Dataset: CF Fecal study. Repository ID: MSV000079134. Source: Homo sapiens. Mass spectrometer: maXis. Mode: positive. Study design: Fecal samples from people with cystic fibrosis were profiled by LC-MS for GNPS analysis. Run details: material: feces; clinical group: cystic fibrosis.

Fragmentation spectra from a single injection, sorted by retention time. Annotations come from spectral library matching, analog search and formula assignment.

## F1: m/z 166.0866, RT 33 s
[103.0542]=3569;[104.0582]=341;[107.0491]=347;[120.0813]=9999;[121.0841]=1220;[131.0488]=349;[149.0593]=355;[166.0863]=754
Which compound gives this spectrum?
Composition C9H12NO2+; not identified further. Class: Carboxylic acids and derivatives. Estimated probability 1.00.
Fragment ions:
- m/z 103.0542 C8H7+
- m/z 120.0813 C8H10N+
- m/z 166.0863 C9H12NO2+ precursor

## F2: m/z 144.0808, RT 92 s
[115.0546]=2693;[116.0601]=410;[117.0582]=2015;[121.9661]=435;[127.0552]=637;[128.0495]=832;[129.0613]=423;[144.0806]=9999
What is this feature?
Composition C10H10N+; not identified further. Class: Indoles and derivatives. Estimated probability 1.00.
Fragment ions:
- m/z 115.0546 C9H7+
- m/z 117.0582 C8H7N+•
- m/z 127.0552 C10H7+
- m/z 128.0495 C9H6N+
- m/z 144.0806 C10H10N+ precursor

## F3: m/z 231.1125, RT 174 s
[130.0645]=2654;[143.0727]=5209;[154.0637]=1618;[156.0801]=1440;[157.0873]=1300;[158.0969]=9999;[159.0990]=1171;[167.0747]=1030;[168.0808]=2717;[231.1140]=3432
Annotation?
Level 2: Tetrahydroharman-3-carboxylic acid | C13H14N2O2 | [M+H]+ | CC1NC(C(=O)O)Cc2c1[nH]c1ccccc21.
Fragment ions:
- m/z 130.0645 C9H8N+ indolylmethyl (quinolinium)
- m/z 143.0727 C10H9N+•
- m/z 156.0801 C11H10N+
- m/z 158.0969 C11H12N+
- m/z 168.0808 C12H10N+
- m/z 231.1140 C13H15N2O2+ precursor

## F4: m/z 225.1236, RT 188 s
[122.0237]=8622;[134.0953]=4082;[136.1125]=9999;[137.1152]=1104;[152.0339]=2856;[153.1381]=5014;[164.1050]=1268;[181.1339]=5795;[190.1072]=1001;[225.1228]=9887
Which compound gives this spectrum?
C11H17N2O3+; most likely C11H16N2O3 as [M+H]+. No structure assigned. Estimated probability 0.90.
Fragment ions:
- m/z 122.0237 C6H4NO2+
- m/z 134.0953 C9H12N+
- m/z 136.1125 C9H14N+
- m/z 152.0339 C7H6NO3+
- m/z 153.1381 C9H17N2+
- m/z 181.1339 C10H17N2O+
- m/z 225.1228 C11H17N2O3+ precursor
Ranked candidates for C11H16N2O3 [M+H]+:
- 12% NCCCCCn1c(C=O)ccc1C(=O)O (in silico)
- 88% something else

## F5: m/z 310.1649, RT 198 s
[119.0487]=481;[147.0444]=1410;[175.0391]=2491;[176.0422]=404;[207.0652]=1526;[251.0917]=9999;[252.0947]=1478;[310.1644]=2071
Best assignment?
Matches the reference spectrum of Sinapine. Formula C16H24NO5, ion [M]+, structure c1(OC)cc(C=CC(=O)OCC[N+](C)(C)C)cc(OC)c1O. (Phenylpropanoids and polyketides > Cinnamic acids and derivatives).
Fragment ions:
- m/z 119.0487 C8H7O+
- m/z 147.0444 C9H7O2+ coumaroyl acylium
- m/z 207.0652 C11H11O4+
- m/z 251.0917 C13H15O5+
- m/z 310.1644 C16H24NO5+ precursor

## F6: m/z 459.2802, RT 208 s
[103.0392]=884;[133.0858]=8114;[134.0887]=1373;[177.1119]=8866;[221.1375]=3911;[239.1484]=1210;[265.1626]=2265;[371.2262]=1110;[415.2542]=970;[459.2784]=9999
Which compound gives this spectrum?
C20H42O11, [M+H]+: decaethylene glycol or an isomer (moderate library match). OCCOCCOCCOCCOCCOCCOCCOCCOCCOCCO.
Fragment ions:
- m/z 133.0858 C6H13O3+
- m/z 177.1119 C8H17O4+
- m/z 221.1375 C10H21O5+
- m/z 239.1484 C10H23O6+
- m/z 265.1626 C12H25O6+
- m/z 371.2262 C16H35O9+
- m/z 415.2542 C18H39O10+
- m/z 459.2784 C20H43O11+ precursor

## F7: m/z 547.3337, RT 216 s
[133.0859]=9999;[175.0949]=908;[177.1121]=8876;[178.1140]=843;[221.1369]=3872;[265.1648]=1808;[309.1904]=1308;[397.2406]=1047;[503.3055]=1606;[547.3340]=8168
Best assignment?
Composition C24H51O13+; not identified further. Class: Organooxygen compounds. Estimated probability 0.99.
Fragment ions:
- m/z 133.0859 C6H13O3+
- m/z 177.1121 C8H17O4+
- m/z 221.1369 C10H21O5+
- m/z 265.1648 C12H25O6+
- m/z 309.1904 C14H29O7+
- m/z 397.2406 C18H37O9+
- m/z 503.3055 C22H47O12+

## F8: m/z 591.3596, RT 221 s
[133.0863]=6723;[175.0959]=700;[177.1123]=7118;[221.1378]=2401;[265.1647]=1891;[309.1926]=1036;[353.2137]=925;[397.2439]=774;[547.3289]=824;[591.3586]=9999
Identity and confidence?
Composition C26H55O14+; not identified further. Estimated probability 1.00.
Fragment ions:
- m/z 133.0863 C6H13O3+
- m/z 175.0959 C8H15O4+
- m/z 177.1123 C8H17O4+
- m/z 221.1378 C10H21O5+
- m/z 265.1647 C12H25O6+
- m/z 309.1926 C14H29O7+
- m/z 397.2439 C18H37O9+
- m/z 547.3289 C24H51O13+
- m/z 591.3586 C26H55O14+ precursor

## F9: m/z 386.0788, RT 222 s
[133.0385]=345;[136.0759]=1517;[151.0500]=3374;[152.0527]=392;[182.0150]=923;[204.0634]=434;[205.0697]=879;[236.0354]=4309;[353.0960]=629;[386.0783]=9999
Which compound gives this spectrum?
C16H15F3N3O3S+; most likely C16H14F3N3O3S as [M+H]+. No structure assigned. Estimated probability 0.98.
Fragment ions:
- m/z 133.0385 C7H5N2O+
- m/z 151.0500 C7H7N2O2+
- m/z 353.0960 C16H14F3N3O3+•
- m/z 386.0783 C16H15F3N3O3S+ precursor
Ranked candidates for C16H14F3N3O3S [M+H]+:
- 15% Cc1c(OCC(F)(F)F)ccnc1CS(=O)c1nc2ccc(O)cc2[nH]1
- 8% Cc1c(OCC(F)(F)F)ccnc1CSc1nc2c(O)cc(O)cc2[nH]1 (in silico)
- 77% something else

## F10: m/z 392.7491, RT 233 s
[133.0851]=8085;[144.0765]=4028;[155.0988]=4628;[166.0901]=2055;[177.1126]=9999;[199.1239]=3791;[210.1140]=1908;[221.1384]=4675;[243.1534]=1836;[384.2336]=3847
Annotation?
Unassigned.

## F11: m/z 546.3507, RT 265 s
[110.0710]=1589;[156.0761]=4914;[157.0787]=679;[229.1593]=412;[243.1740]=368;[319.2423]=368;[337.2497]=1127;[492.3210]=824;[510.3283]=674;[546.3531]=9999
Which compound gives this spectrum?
[M+H]+ of C30H47N3O6. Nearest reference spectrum His-CA, CC(CCC(=O)NC(Cc1c[nH]cn1)C(=O)O)C1CCC2C3C(O)CC4CC(O)CCC4(C)C3CC(O)C12C; the fit is partial, so an isomer is as likely.
Fragment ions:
- m/z 110.0710 C5H8N3+
- m/z 156.0761 C6H10N3O2+
- m/z 229.1593 C16H21O+
- m/z 243.1740 C17H23O+
- m/z 319.2423 C24H31+
- m/z 337.2497 C19H33N2O3+
- m/z 492.3210 C30H42N3O3+
- m/z 546.3531 C30H48N3O6+ precursor

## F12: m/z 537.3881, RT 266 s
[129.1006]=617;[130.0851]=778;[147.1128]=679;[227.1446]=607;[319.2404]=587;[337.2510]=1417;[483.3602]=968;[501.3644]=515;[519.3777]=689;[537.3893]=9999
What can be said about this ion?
C30H53N2O6+; most likely C30H52N2O6 as [M+H]+. No structure assigned. Class: Steroids and steroid derivatives. Estimated probability 0.98.
Fragment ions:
- m/z 130.0851 C6H12NO2+
- m/z 147.1128 C6H15N2O2+
- m/z 227.1446 C16H19O+
- m/z 337.2510 C19H33N2O3+
- m/z 483.3602 C30H47N2O3+
- m/z 519.3777 C30H51N2O5+
- m/z 537.3893 C30H53N2O6+ precursor
Ranked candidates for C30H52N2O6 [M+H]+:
- 30% Lys-CA, CC(CCC(=O)NC(CCCCN)C(=O)O)C1CCC2C3C(O)CC4CC(O)CCC4(C)C3CC(O)C12C
- 70% something else

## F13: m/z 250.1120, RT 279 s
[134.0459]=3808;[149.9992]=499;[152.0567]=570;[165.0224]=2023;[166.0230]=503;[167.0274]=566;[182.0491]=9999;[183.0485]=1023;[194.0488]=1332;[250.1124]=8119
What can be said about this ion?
C11H16N5S+; most likely C11H15N5S as [M+H]+. No structure assigned. Class: Imidazopyrimidines. Estimated probability 0.98.
Fragment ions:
- m/z 134.0459 C5H4N5+
- m/z 165.0224 C6H5N4S+
- m/z 182.0491 C6H8N5S+
- m/z 194.0488 C7H8N5S+
- m/z 250.1124 C11H16N5S+ precursor
Ranked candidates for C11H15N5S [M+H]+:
- 34% N-(3-methylbut-2-enyl)-2-methylsulfanyl-7H-purin-6-amine, CSc1nc(NCC=C(C)C)c2[nH]cnc2n1
- 66% something else

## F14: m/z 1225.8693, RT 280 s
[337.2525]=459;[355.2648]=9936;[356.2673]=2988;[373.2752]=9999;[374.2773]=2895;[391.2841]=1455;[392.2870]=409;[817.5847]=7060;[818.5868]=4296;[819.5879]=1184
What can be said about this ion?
No annotation.

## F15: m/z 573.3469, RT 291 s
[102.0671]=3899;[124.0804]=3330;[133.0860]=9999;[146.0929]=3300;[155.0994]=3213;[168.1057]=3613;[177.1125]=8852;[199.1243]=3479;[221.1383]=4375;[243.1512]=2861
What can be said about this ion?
Composition C26H53O13+; not identified further. Another ion of the same compound would help confirm this. Estimated probability 0.91.
Fragment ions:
- m/z 133.0860 C6H13O3+
- m/z 177.1125 C8H17O4+
- m/z 221.1383 C10H21O5+

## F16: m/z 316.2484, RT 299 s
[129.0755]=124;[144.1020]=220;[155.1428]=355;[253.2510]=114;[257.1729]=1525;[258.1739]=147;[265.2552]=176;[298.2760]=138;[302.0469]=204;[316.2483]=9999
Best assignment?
Composition C17H34NO4+; not identified further. Class: Fatty Acyls. Estimated probability 0.99.
Fragment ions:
- m/z 144.1020 C7H14NO2+
- m/z 155.1428 C10H19O+
- m/z 257.1729 C14H25O4+
- m/z 316.2483 C17H34NO4+ precursor

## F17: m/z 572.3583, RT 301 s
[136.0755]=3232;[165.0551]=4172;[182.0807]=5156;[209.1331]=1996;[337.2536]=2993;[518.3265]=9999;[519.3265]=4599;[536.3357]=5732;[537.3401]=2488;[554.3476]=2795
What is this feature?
C33H49NO7, [M+H]+: Tyr-CA or an isomer (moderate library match). C1(O)CCC2(C)C(C1)CC(O)C1C2CC(O)C2(C)C(C(C)CCC(=O)NC(Cc3ccc(O)cc3)C(=O)O)CCC12.
Fragment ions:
- m/z 136.0755 C8H10NO+
- m/z 165.0551 C9H9O3+
- m/z 182.0807 C9H12NO3+
- m/z 209.1331 C16H17+
- m/z 337.2536 C24H33O+
- m/z 518.3265 C33H44NO4+
- m/z 536.3357 C33H46NO5+

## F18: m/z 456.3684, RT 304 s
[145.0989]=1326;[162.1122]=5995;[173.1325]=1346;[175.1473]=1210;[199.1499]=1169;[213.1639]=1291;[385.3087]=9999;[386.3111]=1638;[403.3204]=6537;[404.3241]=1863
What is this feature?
Composition C26H50NO5+; not identified further. Class: Steroids and steroid derivatives. Estimated probability 0.98.
Fragment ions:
- m/z 162.1122 C7H16NO3+
- m/z 173.1325 C13H17+
- m/z 175.1473 C13H19+
- m/z 213.1639 C16H21+
- m/z 385.3087 C26H41O2+
- m/z 403.3204 C26H43O3+

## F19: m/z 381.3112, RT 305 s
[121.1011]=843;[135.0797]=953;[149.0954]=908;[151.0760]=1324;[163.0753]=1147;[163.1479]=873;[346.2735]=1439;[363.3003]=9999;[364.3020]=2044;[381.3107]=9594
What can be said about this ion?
Best ion formula, uncertain: C22H41N2O3+. Estimated probability 0.55.
Fragment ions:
- m/z 121.1011 C9H13+
- m/z 135.0797 C9H11O+
- m/z 149.0954 C10H13O+
- m/z 151.0760 C9H11O2+
- m/z 163.0753 C10H11O2+
- m/z 163.1479 C12H19+
- m/z 346.2735 C22H36NO2+
- m/z 363.3003 C22H39N2O2+
- m/z 381.3107 C22H41N2O3+ precursor

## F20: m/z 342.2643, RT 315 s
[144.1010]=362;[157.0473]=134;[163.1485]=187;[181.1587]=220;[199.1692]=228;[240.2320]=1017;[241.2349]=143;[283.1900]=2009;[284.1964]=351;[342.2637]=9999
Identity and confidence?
Composition C19H36NO4+; not identified further. Class: Fatty Acyls. Estimated probability 0.99.
Fragment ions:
- m/z 144.1010 C7H14NO2+
- m/z 163.1485 C12H19+
- m/z 181.1587 C12H21O+
- m/z 199.1692 C12H23O2+
- m/z 240.2320 C15H30NO+
- m/z 283.1900 C16H27O4+
- m/z 342.2637 C19H36NO4+ precursor

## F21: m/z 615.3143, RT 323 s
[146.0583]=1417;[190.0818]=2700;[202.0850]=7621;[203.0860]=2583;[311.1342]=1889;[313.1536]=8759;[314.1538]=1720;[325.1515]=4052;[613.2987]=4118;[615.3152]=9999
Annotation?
C33H44N4NaO6+; most likely C33H44N4O6 as [M+Na]+. No structure assigned. Class: Tetrapyrroles and derivatives. Estimated probability 0.91.
Fragment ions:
- m/z 146.0583 C7H9NNaO+
- m/z 190.0818 C6H12N3O4+
- m/z 615.3152 C33H44N4NaO6+ precursor
Ranked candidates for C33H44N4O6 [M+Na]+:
- 27% CCC1=C(C)C(Cc2[nH]c(Cc3[nH]c(CC4NC(=O)C(CC)=C4C)c(C)c3CCC(=O)O)c(CCC(=O)O)c2C)NC1=O
- 26% Urobilinogen, CCC1=C(C)C(Cc2[nH]c(Cc3[nH]c(CC4NC(=O)C(C)=C4CC)c(C)c3CCC(=O)O)c(CCC(=O)O)c2C)NC1=O
- 47% something else

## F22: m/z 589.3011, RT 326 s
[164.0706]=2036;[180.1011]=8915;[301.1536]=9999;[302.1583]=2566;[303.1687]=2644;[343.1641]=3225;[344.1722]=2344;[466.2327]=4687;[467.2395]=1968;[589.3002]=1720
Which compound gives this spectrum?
C33H41N4O6+; most likely C33H40N4O6 as [M+H]+. No structure assigned. Estimated probability 0.96.
Fragment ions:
- m/z 164.0706 C9H10NO2+
- m/z 180.1011 C10H14NO2+
- m/z 301.1536 C17H21N2O3+
- m/z 303.1687 C17H23N2O3+
- m/z 343.1641 C19H23N2O4+
- m/z 344.1722 C19H24N2O4+•
- m/z 466.2327 C26H32N3O5+
- m/z 467.2395 C28H35O6+
- m/z 589.3002 C33H41N4O6+ precursor
Ranked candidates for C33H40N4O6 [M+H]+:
- 40% C=CC1=C(C)C(Cc2[nH]c(Cc3[nH]c(CC4NC(=O)C(C)=C4C=C)c(C)c3CCC(=O)O)c(CCC(=O)O)c2C)NC1=O
- 3% C=CC1=C(C)C(Cc2[nH]c(Cc3[nH]c(CC4NC(=O)C(C=C)=C4C)c(C)c3CCC(=O)O)c(CCC(=O)O)c2C)NC1=O (in silico)
- 57% something else

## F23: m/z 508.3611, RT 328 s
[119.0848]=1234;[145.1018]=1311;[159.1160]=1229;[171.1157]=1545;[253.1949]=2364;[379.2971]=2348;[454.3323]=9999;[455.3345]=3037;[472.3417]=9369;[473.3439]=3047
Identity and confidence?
C29H50NO6+; most likely C29H49NO6 as [M+H]+. No structure assigned. Class: Steroids and steroid derivatives. Estimated probability 0.96.
Fragment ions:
- m/z 119.0848 C9H11+
- m/z 145.1018 C11H13+
- m/z 159.1160 C12H15+
- m/z 171.1157 C13H15+
- m/z 253.1949 C19H25+
- m/z 379.2971 C27H39O+
- m/z 454.3323 C29H44NO3+
- m/z 472.3417 C29H46NO4+

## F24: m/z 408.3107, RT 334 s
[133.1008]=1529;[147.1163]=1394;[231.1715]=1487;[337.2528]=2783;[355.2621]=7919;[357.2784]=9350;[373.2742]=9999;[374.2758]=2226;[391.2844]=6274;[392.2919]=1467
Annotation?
Composition C24H42NO4+; not identified further. Estimated probability 1.00.
Fragment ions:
- m/z 133.1008 C10H13+
- m/z 147.1163 C11H15+
- m/z 337.2528 C24H33O+
- m/z 355.2621 C24H35O2+
- m/z 373.2742 C24H37O3+
- m/z 391.2844 C24H39O4+
- m/z 392.2919 C24H40O4+•

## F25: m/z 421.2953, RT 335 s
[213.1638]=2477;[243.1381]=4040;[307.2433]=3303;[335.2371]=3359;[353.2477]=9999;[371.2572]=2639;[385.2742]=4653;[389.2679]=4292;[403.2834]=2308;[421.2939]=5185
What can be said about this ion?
[M+H]+ of C25H40O5; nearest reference OC1CCC2(C)C(C1)CC(O)C1C2CC(=O)C2(C)C(C(C)CCC(=O)OC)CCC12, or a close isomer.
Fragment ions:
- m/z 213.1638 C16H21+
- m/z 307.2433 C23H31+
- m/z 335.2371 C24H31O+
- m/z 353.2477 C24H33O2+
- m/z 371.2572 C24H35O3+
- m/z 385.2742 C25H37O3+
- m/z 389.2679 C24H37O4+
- m/z 421.2939 C25H41O5+ precursor

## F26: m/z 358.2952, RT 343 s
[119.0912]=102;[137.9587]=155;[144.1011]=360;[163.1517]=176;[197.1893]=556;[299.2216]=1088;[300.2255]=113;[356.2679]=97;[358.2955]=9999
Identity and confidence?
Composition C20H40NO4+; not identified further. Estimated probability 0.99.
Fragment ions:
- m/z 144.1011 C7H14NO2+
- m/z 197.1893 C13H25O+
- m/z 299.2216 C17H31O4+
- m/z 358.2955 C20H40NO4+ precursor

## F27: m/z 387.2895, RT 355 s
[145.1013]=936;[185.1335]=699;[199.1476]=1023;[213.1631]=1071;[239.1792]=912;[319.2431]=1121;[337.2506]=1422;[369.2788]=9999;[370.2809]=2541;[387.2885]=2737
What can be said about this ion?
Composition C25H39O3+; not identified further. Class: Steroids and steroid derivatives. May be an in-source fragment. Estimated probability 1.00.
Fragment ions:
- m/z 145.1013 C11H13+
- m/z 185.1335 C14H17+
- m/z 199.1476 C15H19+
- m/z 213.1631 C16H21+
- m/z 239.1792 C18H23+
- m/z 319.2431 C24H31+
- m/z 337.2506 C24H33O+
- m/z 369.2788 C25H37O2+
- m/z 387.2885 C25H39O3+ precursor

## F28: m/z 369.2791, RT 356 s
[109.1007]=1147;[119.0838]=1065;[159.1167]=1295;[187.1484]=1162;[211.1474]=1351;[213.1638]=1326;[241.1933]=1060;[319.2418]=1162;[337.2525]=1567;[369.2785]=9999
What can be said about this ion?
Composition C25H37O2+; not identified further. Class: Steroids and steroid derivatives. May be an in-source fragment. Estimated probability 0.97.
Fragment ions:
- m/z 109.1007 C8H13+
- m/z 159.1167 C12H15+
- m/z 187.1484 C14H19+
- m/z 211.1474 C16H19+
- m/z 213.1638 C16H21+
- m/z 241.1933 C18H25+
- m/z 319.2418 C24H31+
- m/z 337.2525 C24H33O+
- m/z 369.2785 C25H37O2+ precursor

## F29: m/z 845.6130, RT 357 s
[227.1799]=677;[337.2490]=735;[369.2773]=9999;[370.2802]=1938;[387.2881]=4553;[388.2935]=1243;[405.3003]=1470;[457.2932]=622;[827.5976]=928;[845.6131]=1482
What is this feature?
Composition C50H85O10+; not identified further. Class: Steroids and steroid derivatives. Estimated probability 0.99.
Fragment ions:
- m/z 227.1799 C17H23+
- m/z 369.2773 C25H37O2+
- m/z 387.2881 C25H39O3+
- m/z 405.3003 C25H41O4+
- m/z 457.2932 C28H41O5+
- m/z 827.5976 C50H83O9+
- m/z 845.6131 C50H85O10+ precursor

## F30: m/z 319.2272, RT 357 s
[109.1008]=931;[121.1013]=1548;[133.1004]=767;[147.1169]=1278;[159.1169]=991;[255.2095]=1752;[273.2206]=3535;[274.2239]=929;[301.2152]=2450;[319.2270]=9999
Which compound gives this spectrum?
Composition C20H31O3+; not identified further. Class: Prenol lipids. Estimated probability 1.00.
Fragment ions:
- m/z 109.1008 C8H13+
- m/z 121.1013 C9H13+
- m/z 133.1004 C10H13+
- m/z 147.1169 C11H15+
- m/z 159.1169 C12H15+
- m/z 255.2095 C19H27+
- m/z 273.2206 C19H29O+
- m/z 301.2152 C20H29O2+
- m/z 319.2270 C20H31O3+ precursor

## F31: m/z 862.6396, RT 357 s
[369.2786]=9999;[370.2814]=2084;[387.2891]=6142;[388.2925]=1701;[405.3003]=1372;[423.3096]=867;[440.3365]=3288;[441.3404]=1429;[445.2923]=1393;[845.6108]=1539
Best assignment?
Composition C50H88NO10+; not identified further. Another ion of the same compound would help confirm this. Estimated probability 0.94.
Fragment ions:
- m/z 369.2786 C25H37O2+
- m/z 387.2891 C25H39O3+
- m/z 405.3003 C25H41O4+
- m/z 423.3096 C25H43O5+
- m/z 440.3365 C25H46NO5+
- m/z 445.2923 C27H41O5+
- m/z 845.6108 C50H85O10+

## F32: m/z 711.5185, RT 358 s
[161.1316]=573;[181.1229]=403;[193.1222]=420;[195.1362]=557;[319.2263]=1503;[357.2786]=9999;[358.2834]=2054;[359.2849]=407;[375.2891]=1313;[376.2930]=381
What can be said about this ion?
Formula only (level 4): C44H70O7, [M+H]+.
Fragment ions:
- m/z 161.1316 C12H17+
- m/z 181.1229 C11H17O2+
- m/z 193.1222 C12H17O2+
- m/z 319.2263 C20H31O3+
- m/z 357.2786 C24H37O2+
- m/z 375.2891 C24H39O3+

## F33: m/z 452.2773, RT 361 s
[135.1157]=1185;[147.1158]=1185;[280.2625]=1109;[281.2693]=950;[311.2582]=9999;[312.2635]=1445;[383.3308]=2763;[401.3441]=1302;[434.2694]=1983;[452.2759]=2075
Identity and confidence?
Lipid: LPE 16:1 (C21H42NO7P, [M+H]+).
Fragment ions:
- m/z 135.1157 C10H15+
- m/z 147.1158 C11H15+
- m/z 280.2625 C18H34NO+
- m/z 311.2582 C19H35O3+
- m/z 434.2694 C21H41NO6P+
- m/z 452.2759 C21H43NO7P+ precursor

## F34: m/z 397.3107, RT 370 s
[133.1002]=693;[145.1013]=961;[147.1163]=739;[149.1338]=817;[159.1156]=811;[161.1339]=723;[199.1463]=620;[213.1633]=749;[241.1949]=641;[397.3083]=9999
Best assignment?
Composition C27H41O2+; not identified further. Estimated probability 0.97.
Fragment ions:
- m/z 133.1002 C10H13+
- m/z 145.1013 C11H13+
- m/z 147.1163 C11H15+
- m/z 159.1156 C12H15+
- m/z 213.1633 C16H21+
- m/z 241.1949 C18H25+
- m/z 397.3083 C27H41O2+ precursor

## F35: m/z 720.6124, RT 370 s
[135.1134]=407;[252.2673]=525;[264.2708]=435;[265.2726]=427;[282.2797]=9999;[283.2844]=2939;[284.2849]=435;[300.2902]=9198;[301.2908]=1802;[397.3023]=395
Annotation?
Unassigned.

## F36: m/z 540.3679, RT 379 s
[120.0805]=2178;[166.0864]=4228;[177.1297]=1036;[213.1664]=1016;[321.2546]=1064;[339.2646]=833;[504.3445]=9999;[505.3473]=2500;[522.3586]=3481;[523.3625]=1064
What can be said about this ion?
Phe-DCA, CC(CCC(=O)NC(Cc1ccccc1)C(=O)O)C1CCC2C3CCC4CC(O)CCC4(C)C3CC(O)C12C or a close isomer (C33H49NO5, [M+H]+). Class: Steroids and steroid derivatives. Estimated probability 0.92.
Fragment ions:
- m/z 120.0805 C8H10N+
- m/z 166.0864 C9H12NO2+
- m/z 504.3445 C33H46NO3+
- m/z 522.3586 C33H48NO4+

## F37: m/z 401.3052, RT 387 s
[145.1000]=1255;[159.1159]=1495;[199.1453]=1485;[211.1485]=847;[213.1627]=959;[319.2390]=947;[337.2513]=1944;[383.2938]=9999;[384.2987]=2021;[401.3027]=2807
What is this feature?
Composition C26H41O3+; not identified further. Class: Steroids and steroid derivatives. Estimated probability 1.00.
Fragment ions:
- m/z 145.1000 C11H13+
- m/z 159.1159 C12H15+
- m/z 211.1485 C16H19+
- m/z 213.1627 C16H21+
- m/z 337.2513 C24H33O+
- m/z 383.2938 C26H39O2+
- m/z 401.3027 C26H41O3+ precursor

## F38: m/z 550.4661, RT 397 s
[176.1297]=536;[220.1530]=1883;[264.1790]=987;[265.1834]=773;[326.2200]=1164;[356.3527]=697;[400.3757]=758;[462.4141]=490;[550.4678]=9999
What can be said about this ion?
No confident match or formula.
